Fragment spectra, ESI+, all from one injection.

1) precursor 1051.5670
major, >40%: 383.3310 [C27H43O+] 401.3413 [C27H45O2+]
moderate, 10-40%: 147.0648 [C6H11O4+] 255.2098 [C19H27+] 309.1173 [C12H21O9+] 384.3340 402.3437 545.3840
minor, <10%: 129.0542 [C6H9O3+] 546.3875
Result: Ion formula C51H87O22+; adduct and structure open. (p = 0.99). Observed at 4.3 min.

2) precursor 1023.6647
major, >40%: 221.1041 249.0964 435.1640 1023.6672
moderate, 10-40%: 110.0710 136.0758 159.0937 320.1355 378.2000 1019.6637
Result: No annotation. Observed at 3.9 min.

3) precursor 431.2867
major, >40%: 173.1281 [C8H17N2O2+] 183.1116 [C9H15N2O2+]
moderate, 10-40%: 72.0818 128.1067 [C7H14NO+] 138.0904 [C8H12NO+] 155.1171 [C8H15N2O+] 201.1226 [C9H17N2O3+] 231.1678 282.1782
minor, <10%: 132.1017 [C6H14NO2+]
Result: C20H39N4O6+; most likely C20H38N4O6 as [M+H]+. No structure assigned. (p = 0.97). Observed at 3.1 min.

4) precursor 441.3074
major, >40%: 185.1645 [C10H21N2O+] 213.1599 [C11H21N2O2+]
moderate, 10-40%: 86.0973 116.0699 [C5H10NO2+] 186.1674 229.1552 [C11H21N2O3+]
minor, <10%: 72.0828 117.0734 214.1622 326.2433
Result: C22H41N4O5+; most likely C22H40N4O5 as [M+H]+. No structure assigned. (p = 1.00). Observed at 3.5 min.

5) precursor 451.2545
major, >40%: 136.0750 [C8H10NO+] 235.1427 [C13H19N2O2+]
moderate, 10-40%: 137.0776 189.1244 [C11H15N3+•] 249.1589 [C14H21N2O2+] 263.1394 [C14H19N2O3+]
minor, <10%: 86.0959 [C5H12N+] 236.1460 250.1643 277.1532 [C15H21N2O3+]
Result: C22H35N4O6+; most likely C22H34N4O6 as [M+H]+. No structure assigned. (p = 1.00). Observed at 2.7 min.

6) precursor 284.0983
major, >40%: 152.0564 [C5H6N5O+]
moderate, 10-40%: 86.0970 132.1027
minor, <10%: 112.0494 [C4H6N3O+] 135.0326 145.0293 150.0785 153.0398 [C5H5N4O2+] 153.0575 177.0527
Result: C10H14N5O5+; most likely C10H13N5O5 as [M+H]+. No structure assigned. (p = 0.94). Observed at 0.4 min.
Ranked candidates for C10H13N5O5 [M+H]+: Guanosine, Nc1nc2c(ncn2C2OC(CO)C(O)C2O)c(=O)[nH]1, p=0.41 | something else, p=0.59

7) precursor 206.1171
major, >40%: 107.0486 [C7H7O+ (C5H9NO lost)]
moderate, 10-40%: 136.0746 [C8H10NO+ (C4H6O lost)] 206.1170 [C12H16NO2+ (precursor)]
minor, <10%: 101.0243 111.0070
Result: C12H16NO2+; most likely C12H15NO2 as [M+H]+. No structure assigned. (p = 0.90). Observed at 0.5 min.

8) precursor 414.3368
major, >40%: 414.3368 [C27H44NO2+ (precursor)]
moderate, 10-40%: 253.1951 [C19H25+] 271.2054 [C19H27O+] 396.3258 [C27H42NO+ (H2O lost)]
minor, <10%: 147.1163 [C11H15+] 157.1004 [C12H13+] 159.1164 [C12H15+] 175.1115 [C12H15O+] 272.2073 397.3285
Result: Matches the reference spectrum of Solasodine. Formula C27H43NO2, ion [M+H]+, structure CC1CCC2(NC1)OC1CC3C4CC=C5CC(O)CCC5(C)C4CCC3(C)C1C2C. Observed at 3.9 min.

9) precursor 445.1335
major, >40%: 177.0542 [C10H9O3+]
moderate, 10-40%: 145.0271 [C9H5O2+] 178.0575
minor, <10%: 117.0317 129.1009 141.0168 146.0293 149.0586 156.0739 201.1233
Result: C19H25O12+; most likely C19H24O12 as [M+H]+. No structure assigned. (p = 0.99). Observed at 3.0 min.

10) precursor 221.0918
major, >40%: 130.0652 [C9H8N+ (C2H5NO3 lost)] 132.0438 [C8H6NO+ (C3H7NO2 lost)] 158.0597 [C10H8NO+ (CH5NO2 lost)]
moderate, 10-40%: 124.0768 137.0218 157.0758 [C10H9N2+ (CH2O2 + H2O lost)] 175.0864 [C10H11N2O+ (CH2O2 lost)]
minor, <10%: 98.0243 [C4H4NO2+] 104.0459 131.0699
Result: C11H13N2O3+; most likely C11H12N2O3 as [M+H]+. No structure assigned. (p = 0.97). Observed at 0.6 min.
Ranked candidates for C11H12N2O3 [M+H]+: Oxindolylalanine, NC(CC1C(=O)Nc2ccccc21)C(=O)O, p=0.39 | 2-amino-3-(3-hydroxyindol-3-yl)propanoic acid, NC(CC1(O)C=Nc2ccccc21)C(=O)O, p=0.05 | 2-(3-amino-2-oxo-3,4-dihydro-1H-quinolin-4-yl)acetic acid, NC1C(=O)Nc2ccccc2C1CC(=O)O, p=0.04 | NC1CC2(O)C(O)c3ccccc3N2C1=O (in silico), p=0.03 | something else, p=0.49

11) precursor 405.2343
major, >40%: 159.1115 [C7H15N2O2+]
moderate, 10-40%: 86.0976 132.1018 [C6H14NO2+] 173.1278 [C8H17N2O2+] 187.1078 [C8H15N2O3+] 219.1336 [C9H19N2O4+]
minor, <10%: 72.0834 120.0812 [C8H10N+] 160.1185 183.1113 [C9H15N2O2+]
Result: C17H33N4O7+; most likely C17H32N4O7 as [M+H]+. No structure assigned. (p = 0.99). Observed at 2.7 min.
Ranked candidates for C17H32N4O7 [M+H]+: CC(C)CC(NC(=O)C(CO)NC(=O)C(NC(=O)C(N)CO)C(C)C)C(=O)O (in silico), p=0.16 | CCC(C)C(NC(=O)C(CO)NC(=O)C(NC(=O)C(N)CO)C(C)C)C(=O)O (in silico), p=0.06 | something else, p=0.78

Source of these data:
Species: Solanum tuberosum
Mass spectrometer: maXis
Preparation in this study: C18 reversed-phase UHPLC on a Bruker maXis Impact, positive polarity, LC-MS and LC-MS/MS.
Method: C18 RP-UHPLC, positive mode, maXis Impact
Project: Food potato 2018
Keywords: Food, potato
